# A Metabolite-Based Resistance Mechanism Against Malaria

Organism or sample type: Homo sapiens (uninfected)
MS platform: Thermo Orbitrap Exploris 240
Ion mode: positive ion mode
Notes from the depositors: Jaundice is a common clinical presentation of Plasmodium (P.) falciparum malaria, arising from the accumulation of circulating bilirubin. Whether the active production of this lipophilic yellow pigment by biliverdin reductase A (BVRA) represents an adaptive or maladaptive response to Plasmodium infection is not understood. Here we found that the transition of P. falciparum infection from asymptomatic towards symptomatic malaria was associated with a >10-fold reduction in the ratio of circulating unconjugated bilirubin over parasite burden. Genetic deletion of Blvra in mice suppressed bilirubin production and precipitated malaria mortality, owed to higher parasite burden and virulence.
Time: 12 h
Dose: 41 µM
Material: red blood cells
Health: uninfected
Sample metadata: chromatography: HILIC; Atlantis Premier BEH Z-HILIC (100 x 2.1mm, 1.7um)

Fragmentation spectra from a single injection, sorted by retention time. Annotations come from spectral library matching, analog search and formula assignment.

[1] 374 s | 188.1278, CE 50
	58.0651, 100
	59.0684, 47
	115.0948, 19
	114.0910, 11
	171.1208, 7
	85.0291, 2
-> The ion is C9H18NO3+.
Peaks: 58.0651 = C3H8N+; 114.0910 = C6H12NO+ (C3H6O2 lost)

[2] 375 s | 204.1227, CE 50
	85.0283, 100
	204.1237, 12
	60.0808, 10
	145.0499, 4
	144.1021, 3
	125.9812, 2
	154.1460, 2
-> The ion is C9H18NO4+. Likely class: Carboxylic acids and derivatives.
Peaks: 60.0808 = C3H10N+; 85.0283 = C4H5O2+; 145.0499 = C6H9O4+ (C3H9N lost); 204.1237 = precursor

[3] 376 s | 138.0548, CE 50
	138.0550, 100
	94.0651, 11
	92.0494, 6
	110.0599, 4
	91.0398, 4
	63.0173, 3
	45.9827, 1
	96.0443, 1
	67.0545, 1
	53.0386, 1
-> The ion is C7H8NO2+. Likely class: Pyridines and derivatives.
Peaks: 53.0386 = C4H5+ (C3H3NO2 lost); 67.0545 = C5H7+ (C2HNO2 lost); 92.0494 = C6H6N+ (CH2O2 lost); 94.0651 = C6H8N+ (CO2 lost); 96.0443 = C5H6NO+ (C2H2O lost); 110.0599 = C6H8NO+ (CO lost); 138.0550 = precursor

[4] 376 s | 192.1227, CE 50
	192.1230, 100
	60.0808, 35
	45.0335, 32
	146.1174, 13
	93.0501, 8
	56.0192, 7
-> The ion is C8H18NO4+.
Peaks: 45.0335 = C2H5O+; 60.0808 = C3H10N+; 146.1174 = C7H16NO2+ (CH2O2 lost); 192.1230 = precursor

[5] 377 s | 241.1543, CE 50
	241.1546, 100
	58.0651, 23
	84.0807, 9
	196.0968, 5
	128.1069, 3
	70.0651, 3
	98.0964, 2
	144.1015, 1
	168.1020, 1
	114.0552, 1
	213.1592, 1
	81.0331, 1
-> The ion is C12H21N2O3+. Likely class: Carboxylic acids and derivatives.
Peaks: 58.0651 = C3H8N+; 70.0651 = C4H8N+; 84.0807 = C5H10N+; 98.0964 = C6H12N+; 128.1069 = C7H14NO+; 144.1015 = C7H14NO2+ (C5H7NO lost); 196.0968 = C10H14NO3+ (C2H7N lost); 241.1546 = precursor
Structure candidates, most likely first: N,N-dimethyl-prolyl-proline, C[N+]1(C)CCCC1C(=O)N1CCCC1C(=O)O as [M]+ (0.30); CN(C)CCC=CC(=O)N1CCCC1C(=O)O as [M+H]+ (in silico) (0.03); none of these (0.67)

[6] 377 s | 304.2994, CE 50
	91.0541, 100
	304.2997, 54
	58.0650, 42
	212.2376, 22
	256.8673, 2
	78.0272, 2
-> The ion is C21H38N+. Likely class: Benzene and substituted derivatives.
Peaks: 58.0650 = C3H8N+; 91.0541 = C7H7+; 212.2376 = C14H30N+ (C7H8 lost); 304.2997 = precursor

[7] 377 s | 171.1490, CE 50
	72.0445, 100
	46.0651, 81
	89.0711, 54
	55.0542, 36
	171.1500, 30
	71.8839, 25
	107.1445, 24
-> C9H18N2O, seen as [M+H]+; assigned to 3-Cyclohexyl-1,1-dimethylurea, CN(C)C(=O)NC1CCCCC1. Likely class: Organic carbonic acids and derivatives.
Peaks: 46.0651 = C2H8N+; 55.0542 = C4H7+; 72.0445 = C3H6NO+ (C6H13N lost); 89.0711 = C3H9N2O+ (C6H10 lost); 171.1500 = precursor
Structure candidates for C9H18N2O [M+H]+, most likely first: 3-Cyclohexyl-1,1-dimethylurea, CN(C)C(=O)NC1CCCCC1 (0.90); none of these (0.10)

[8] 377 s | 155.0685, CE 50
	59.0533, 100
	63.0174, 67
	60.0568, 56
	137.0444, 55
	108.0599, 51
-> Unknown.

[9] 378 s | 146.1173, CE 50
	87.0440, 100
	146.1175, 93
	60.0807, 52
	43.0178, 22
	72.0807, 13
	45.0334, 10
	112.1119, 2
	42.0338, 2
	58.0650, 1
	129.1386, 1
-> The ion is C7H16NO2+.
Peaks: 43.0178 = C2H3O+; 45.0334 = C2H5O+; 60.0807 = C3H10N+ (C4H6O2 lost); 72.0807 = C4H10N+ (C3H6O2 lost); 87.0440 = C4H7O2+ (C3H9N lost); 146.1175 = precursor

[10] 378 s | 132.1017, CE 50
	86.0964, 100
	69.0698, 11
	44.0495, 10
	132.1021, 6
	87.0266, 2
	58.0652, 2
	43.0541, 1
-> The ion is C6H14NO2+. Likely class: Carboxylic acids and derivatives.
Peaks: 44.0495 = C2H6N+ (C4H8O2 lost); 69.0698 = C5H9+ (CH5NO2 lost); 86.0964 = C5H12N+ (CH2O2 lost); 132.1021 = precursor

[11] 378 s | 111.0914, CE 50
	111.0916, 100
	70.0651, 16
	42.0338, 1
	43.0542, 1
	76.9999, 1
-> The ion is C6H11N2+.
Peaks: 42.0338 = C2H4N+ (C4H7N lost); 43.0542 = C3H7+ (C3H4N2 lost); 70.0651 = C4H8N+ (C2H3N lost); 111.0916 = precursor

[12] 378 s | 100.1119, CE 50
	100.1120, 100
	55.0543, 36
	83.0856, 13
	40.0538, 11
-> The ion is C6H14N+.
Peaks: 55.0543 = C4H7+ (C2H7N lost); 83.0856 = C6H11+ (NH3 lost); 100.1120 = precursor

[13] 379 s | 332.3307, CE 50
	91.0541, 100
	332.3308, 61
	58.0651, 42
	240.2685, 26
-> Benzyl-dimethyl-tetradecylammonium, CCCCCCCCCCCCCC[N+](C)(C)Cc1ccccc1 or a close isomer (C23H42N, [M]+). Likely class: Benzene and substituted derivatives.
Peaks: 58.0651 = C3H8N+; 91.0541 = C7H7+; 240.2685 = C16H34N+ (C7H8 lost); 332.3308 = precursor
Structure candidates for C23H42N [M]+, most likely first: Benzyl-dimethyl-tetradecylammonium, CCCCCCCCCCCCCC[N+](C)(C)Cc1ccccc1 (0.97); none of these (0.03)

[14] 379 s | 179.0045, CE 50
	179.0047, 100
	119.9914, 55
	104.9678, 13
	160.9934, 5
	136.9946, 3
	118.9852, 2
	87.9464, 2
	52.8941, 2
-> [M+H]+, C5H11AsO2, C[As+](C)(C)CC(=O)[O-], Arsenobetaine [level 2]

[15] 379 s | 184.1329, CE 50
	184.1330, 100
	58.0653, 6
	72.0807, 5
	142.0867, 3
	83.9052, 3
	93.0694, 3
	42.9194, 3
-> The ion is C10H18NO2+.
Peaks: 58.0653 = C3H8N+; 72.0807 = C4H10N+; 93.0694 = C7H9+ (C3H9NO2 lost); 142.0867 = C7H12NO2+ (C3H6 lost); 184.1330 = precursor

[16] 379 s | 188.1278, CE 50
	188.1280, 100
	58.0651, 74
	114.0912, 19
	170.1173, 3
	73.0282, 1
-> The ion is C9H18NO3+.
Peaks: 58.0651 = C3H8N+; 114.0912 = C6H12NO+ (C3H6O2 lost); 188.1280 = precursor

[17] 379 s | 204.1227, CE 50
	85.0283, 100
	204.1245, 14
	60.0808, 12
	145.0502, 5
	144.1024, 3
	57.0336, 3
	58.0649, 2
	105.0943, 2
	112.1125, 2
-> [M+H]+, C9H17NO4, CC(=O)OC(CC(=O)[O-])C[N+](C)(C)C, Acetylcarnitine [level 2]. Class: Lipids and lipid-like molecules > Fatty Acyls.
Peaks: 57.0336 = C3H5O+; 60.0808 = C3H10N+ protonated trimethylamine; 85.0283 = C4H5O2+ acylcarnitine marker; 144.1024 = C7H14NO2+ (C2H4O2 lost); 145.0502 = C6H9O4+ (C3H9N lost); 204.1245 = precursor

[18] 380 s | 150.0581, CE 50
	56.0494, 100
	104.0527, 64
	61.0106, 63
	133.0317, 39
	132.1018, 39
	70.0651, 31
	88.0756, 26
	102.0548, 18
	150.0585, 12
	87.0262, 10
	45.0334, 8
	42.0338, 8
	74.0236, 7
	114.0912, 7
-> C5H11NO2S, [M+H]+: Methionine or an isomer (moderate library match). CSCCC(N)C(=O)O. (Organic acids and derivatives / Carboxylic acids and derivatives).
Peaks: 56.0494 = C3H6N+ (C2H6O2S lost); 61.0106 = C2H5S+ (C3H7NO2 lost); 74.0236 = C2H4NO2+ (C3H8S lost); 87.0262 = C4H7S+ (CH5NO2 lost); 102.0548 = C4H8NO2+ (CH4S lost); 104.0527 = C4H10NS+ (CH2O2 lost); 133.0317 = C5H9O2S+ (NH3 lost); 150.0585 = precursor

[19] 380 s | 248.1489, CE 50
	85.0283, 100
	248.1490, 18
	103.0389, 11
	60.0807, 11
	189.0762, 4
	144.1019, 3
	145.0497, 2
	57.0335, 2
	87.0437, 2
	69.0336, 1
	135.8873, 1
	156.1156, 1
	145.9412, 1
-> Lipid CAR 4:0;O (C11H21NO5, [M+H]+), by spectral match. The places of the oxygens and of any double bond are not determined. Class: acylcarnitine.
Peaks: 60.0807 = C3H10N+; 85.0283 = C4H5O2+; 103.0389 = C4H7O3+; 144.1019 = C7H14NO2+; 189.0762 = C8H13O5+ (C3H9N lost); 248.1490 = precursor

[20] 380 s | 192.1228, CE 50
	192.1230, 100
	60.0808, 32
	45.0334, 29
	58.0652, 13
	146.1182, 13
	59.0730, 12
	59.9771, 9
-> The ion is C8H18NO4+.
Peaks: 45.0334 = C2H5O+; 58.0652 = C3H8N+; 60.0808 = C3H10N+; 146.1182 = C7H16NO2+ (CH2O2 lost); 192.1230 = precursor
